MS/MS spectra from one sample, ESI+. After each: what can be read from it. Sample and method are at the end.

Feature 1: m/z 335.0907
60.045 (30)  257.080 (52)  263.070 (28)  289.085 (42)(C19H13O3+)  291.064 (76)(C18H11O4+)  299.069 (97)(C20H11O3+)  300.076 (35)  317.080 (999)(C20H13O4+)  318.083 (116)  335.090 (413)(precursor)
Assignment: Composition C20H15O5+; not identified further. It comes off at 4.7 min.

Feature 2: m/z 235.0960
107.085 (232)(C8H11+)  133.065 (269)(C9H9O+)  147.117 (187)  161.059 (305)(C10H9O2+)  161.096 (239)(C11H13O+)  165.091 (572)(C10H13O2+)  175.075 (319)(C11H11O2+)  189.091 (289)(C12H13O2+)  189.127 (397)  191.070 (340)(C11H11O3+)  193.086 (585)(C11H13O3+)  217.085 (551)(C13H13O3+)  217.121 (210)  235.095 (999)(precursor)
Assignment: Composition C13H15O4+; not identified further. It comes off at 4.8 min.

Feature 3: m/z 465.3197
67.054 (185)(C5H7+)  85.065 (662)(C5H9O+)  113.059 (602)(C6H9O2+)  169.101 (172)(C13H13+)  251.179 (999)(C19H23+)  269.190 (981)  281.226 (295)  287.200 (197)(C19H27O2+)  299.235 (166)(C21H31O+)  393.278 (478)(C27H37O2+)  411.288 (493)(C27H39O3+)  429.298 (330)(C27H41O4+)  447.310 (726)(C27H43O5+)  465.320 (892)(precursor)
Assignment: Composition C27H45O6+; not identified further. It comes off at 4.9 min.

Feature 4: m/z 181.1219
57.070 (101)(C4H9+)  93.070 (189)(C7H9+)  95.085 (151)(C7H11+)  107.085 (358)(C8H11+)  111.044 (735)(C6H7O2+)  120.044 (110)  121.065 (98)(C8H9O+)  121.101 (162)  125.059 (334)(C7H9O2+)  135.080 (197)(C9H11O+)  135.116 (617)(C10H15+)  145.101 (169)(C11H13+)  163.111 (260)(C11H15O+)  181.122 (999)(precursor)
Assignment: Likely formula C11H16O2 ([M+H]+, ion C11H17O2+). It comes off at 4.8 min.

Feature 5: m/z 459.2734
85.065 (346)(C5H9O+)  107.049 (999)(C7H7O+)  107.085 (200)(C8H11+)  113.059 (276)(C6H9O2+)  121.064 (418)(C8H9O+)  123.080 (193)(C8H11O+)  133.064 (187)(C9H9O+)  168.101 (286)  281.153 (285)(C19H21O2+)  405.240 (336)(C27H33O3+)  423.251 (689)(C27H35O4+)  440.240 (195)  441.261 (877)(C27H37O5+)  459.273 (586)(precursor)
Assignment: Best ion formula, uncertain: C27H39O6+. It comes off at 4.8 min.

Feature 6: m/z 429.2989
85.065 (656)(C5H9O+)  95.085 (208)(C7H11+)  107.049 (273)(C7H7O+)  113.059 (443)(C6H9O2+)  169.101 (223)(C13H13+)  251.179 (678)(C19H23+)  269.189 (615)(C19H25O+)  281.225 (306)(C21H29+)  287.200 (377)(C19H27O2+)  375.267 (235)(C27H35O+)  393.278 (704)(C27H37O2+)  411.288 (999)(C27H39O3+)  412.292 (195)  429.299 (844)(precursor)
Assignment: Composition C27H41O4+; not identified further. It comes off at 4.9 min.

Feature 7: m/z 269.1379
111.080 (122)(C7H11O+)  113.059 (166)(C6H9O2+)  139.039 (124)(C7H7O3+)  139.075 (146)(C8H11O2+)  141.054 (129)(C7H9O3+)  147.080 (147)(C10H11O+)  165.091 (160)(C10H13O2+)  181.085 (156)(C10H13O3+)  207.101 (288)(C12H15O3+)  209.117 (478)(C12H17O3+)  224.104 (186)(C12H16O4+•)  225.111 (379)(C12H17O4+)  251.127 (276)(C14H19O4+)  269.137 (999)(precursor)
Assignment: Composition C14H21O5+; not identified further. It comes off at 4.8 min.

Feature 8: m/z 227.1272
83.049 (39)  111.080 (26)  121.101 (54)  139.039 (192)(C7H7O3+)  139.075 (191)(C8H11O2+)  149.096 (64)(C10H13O+)  167.070 (244)(C9H11O3+)  167.106 (92)(C10H15O2+)  168.077 (50)  177.090 (31)  181.121 (35)  209.117 (999)(C12H17O3+)  210.120 (66)  227.127 (203)(precursor)
Assignment: Likely formula C12H18O4 ([M+H]+, ion C12H19O4+). Class: Pyrans. It comes off at 4.7 min.
Ranked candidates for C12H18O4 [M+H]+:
- Scopupyrone, COc1cc(C(C)CC(C)O)oc(=O)c1C (0.31)
- none of these (0.69)

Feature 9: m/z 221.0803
69.033 (350)(C4H5O+)  83.049 (57)(C5H7O+)  105.070 (49)(C8H9+)  111.044 (579)(C6H7O2+)  119.085 (75)(C9H11+)  133.101 (45)  161.132 (277)  165.054 (49)(C9H9O3+)  177.054 (44)(C10H9O3+)  185.132 (55)  191.070 (44)(C11H11O3+)  193.085 (99)(C11H13O3+)  203.143 (78)  221.080 (999)(precursor)
Assignment: Composition C12H13O4+; not identified further. It comes off at 4.7 min.

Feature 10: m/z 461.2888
85.065 (466)(C5H9O+)  107.049 (255)(C7H7O+)  107.085 (153)(C8H11+)  113.059 (372)(C6H9O2+)  123.080 (155)(C8H11O+)  265.158 (952)  283.168 (838)(C19H23O2+)  301.179 (149)(C19H25O3+)  385.236 (264)(C24H33O4+)  389.246 (147)(C27H33O2+)  407.256 (454)(C27H35O3+)  425.267 (832)(C27H37O4+)  443.278 (999)(C27H39O5+)  461.289 (635)(precursor)
Assignment: Composition C27H41O6+; not identified further. It comes off at 4.7 min.

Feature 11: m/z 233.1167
85.028 (278)(C4H5O2+)  93.070 (262)(C7H9+)  101.023 (219)(C4H5O3+)  107.049 (209)(C7H7O+)  131.085 (163)(C10H11+)  133.064 (200)(C9H9O+)  145.101 (200)(C11H13+)  153.054 (181)(C8H9O3+)  173.096 (654)(C12H13O+)  174.099 (189)  187.111 (272)(C13H15O+)  205.085 (161)(C12H13O3+)  215.106 (185)(C14H15O2+)  233.116 (999)(precursor)
Assignment: Composition C14H17O3+; not identified further. It comes off at 4.9 min.

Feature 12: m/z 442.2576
107.049 (999)(C7H7O+)  121.101 (153)  123.080 (193)(C8H11O+)  133.064 (243)(C9H9O+)  133.101 (124)  145.101 (442)(C11H13+)  159.116 (352)(C12H15+)  161.096 (120)(C11H13O+)  168.101 (230)(C9H14NO2+)  173.132 (388)(C13H17+)  194.081 (273)(C10H12NO3+)  201.127 (224)(C14H17O+)  406.237 (145)(C26H32NO3+)  424.247 (150)(C26H34NO4+)
Assignment: Composition C26H36NO5+; not identified further. It comes off at 4.9 min.

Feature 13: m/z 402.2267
107.049 (999)(C7H7O+)  107.085 (94)(C8H11+)  119.085 (115)(C9H11+)  133.064 (190)(C9H9O+)  147.116 (164)  150.091 (81)(C9H12NO+)  157.101 (78)(C12H13+)  168.101 (387)(C9H14NO2+)  175.111 (170)(C12H15O+)  217.122 (123)(C14H17O2+)  218.081 (140)(C12H12NO3+)  235.132 (84)(C14H19O3+)  366.205 (112)(C23H28NO3+)  384.216 (304)(C23H30NO4+)
Assignment: Composition C23H32NO5+; not identified further. It comes off at 4.8 min.

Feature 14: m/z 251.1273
111.080 (220)(C7H11O+)  133.101 (30)  139.039 (47)(C7H7O3+)  141.054 (999)(C7H9O3+)  142.058 (35)  147.116 (30)  173.096 (31)  175.111 (71)(C12H15O+)  177.091 (116)(C11H13O2+)  191.106 (42)(C12H15O2+)  209.117 (34)  219.101 (37)  233.117 (41)(C14H17O3+)  251.127 (975)(precursor)
Assignment: Likely formula C14H18O4 ([M+H]+, ion C14H19O4+). It comes off at 4.9 min.

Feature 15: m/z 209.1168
95.085 (736)(C7H11+)  121.101 (704)  123.080 (656)(C8H11O+)  135.117 (230)(C10H15+)  139.075 (257)(C8H11O2+)  139.111 (377)(C9H15O+)  141.054 (338)(C7H9O3+)  145.101 (263)(C11H13+)  149.096 (636)(C10H13O+)  163.111 (927)(C11H15O+)  167.070 (223)(C9H11O3+)  167.106 (330)(C10H15O2+)  191.106 (344)(C12H15O2+)  209.117 (999)(precursor)
Assignment: Composition C12H17O3+; not identified further. It comes off at 4.7 min.

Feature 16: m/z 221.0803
69.033 (364)(C4H5O+)  83.049 (57)(C5H7O+)  111.044 (609)(C6H7O2+)  119.085 (44)(C9H11+)  133.101 (33)  137.023 (39)(C7H5O3+)  147.116 (38)  161.132 (118)  165.054 (47)(C9H9O3+)  177.054 (45)(C10H9O3+)  191.070 (55)(C11H11O3+)  193.086 (108)(C11H13O3+)  203.143 (35)  221.080 (999)(precursor)
Assignment: Composition C12H13O4+; not identified further. It comes off at 4.9 min.

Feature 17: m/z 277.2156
67.054 (341)(C5H7+)  81.070 (343)(C6H9+)  93.070 (330)(C7H9+)  95.085 (489)(C7H11+)  107.085 (334)(C8H11+)  109.101 (599)(C8H13+)  119.085 (198)(C9H11+)  121.101 (418)  133.101 (183)  135.117 (386)(C10H15+)  149.132 (222)(C11H17+)  231.065 (245)  259.060 (209)  277.215 (999)(precursor)
Assignment: Composition C18H29O2+; not identified further. Class: Fatty Acyls. It comes off at 5.0 min.

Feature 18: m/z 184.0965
72.081 (45)(C4H10N+)  81.070 (39)(C6H9+)  97.065 (49)(C6H9O+)  121.065 (45)(C8H9O+)  125.059 (327)(C7H9O2+)  133.101 (61)  139.075 (422)(C8H11O2+)  141.054 (180)(C7H9O3+)  142.086 (40)(C7H12NO2+)  151.111 (40)  157.086 (64)(C8H13O3+)  166.086 (112)(C9H12NO2+)  167.070 (252)(C9H11O3+)  184.096 (999)(precursor)
Assignment: Composition C9H14NO3+; not identified further. It comes off at 4.8 min.

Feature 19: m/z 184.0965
72.081 (51)(C4H10N+)  81.070 (38)(C6H9+)  93.070 (33)(C7H9+)  97.065 (51)(C6H9O+)  121.064 (45)(C8H9O+)  125.059 (339)(C7H9O2+)  133.101 (36)  139.075 (446)(C8H11O2+)  142.049 (43)(C6H8NO3+)  142.086 (43)(C7H12NO2+)  157.085 (69)(C8H13O3+)  166.086 (116)(C9H12NO2+)  167.070 (241)(C9H11O3+)  184.096 (999)(precursor)
Assignment: Likely formula C9H13NO3 ([M+H]+, ion C9H14NO3+). It comes off at 4.6 min.
Ranked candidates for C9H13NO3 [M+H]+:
- 3-Aipta, CC(=O)C1=C(O)C(C(C)C)NC1=O (0.15)
- none of these (0.85)

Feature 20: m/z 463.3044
67.054 (216)(C5H7+)  85.065 (999)(C5H9O+)  95.049 (189)(C6H7O+)  113.059 (882)(C6H9O2+)  267.174 (802)  285.184 (795)(C19H25O2+)  297.220 (459)(C21H29O+)  303.194 (272)(C19H27O3+)  387.252 (232)(C24H35O4+)  391.262 (289)(C27H35O2+)  409.272 (637)(C27H37O3+)  427.283 (576)(C27H39O4+)  445.294 (984)(C27H41O5+)  463.305 (833)(precursor)
Assignment: Composition C27H43O6+; not identified further. It comes off at 5.0 min.

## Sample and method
Organism or sample type: Alternaria
Mass spectrometer: Q Exactive
Sample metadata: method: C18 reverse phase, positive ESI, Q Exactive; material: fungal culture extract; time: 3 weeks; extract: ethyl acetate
Study: Chemical and Genetic Fungal Diversity
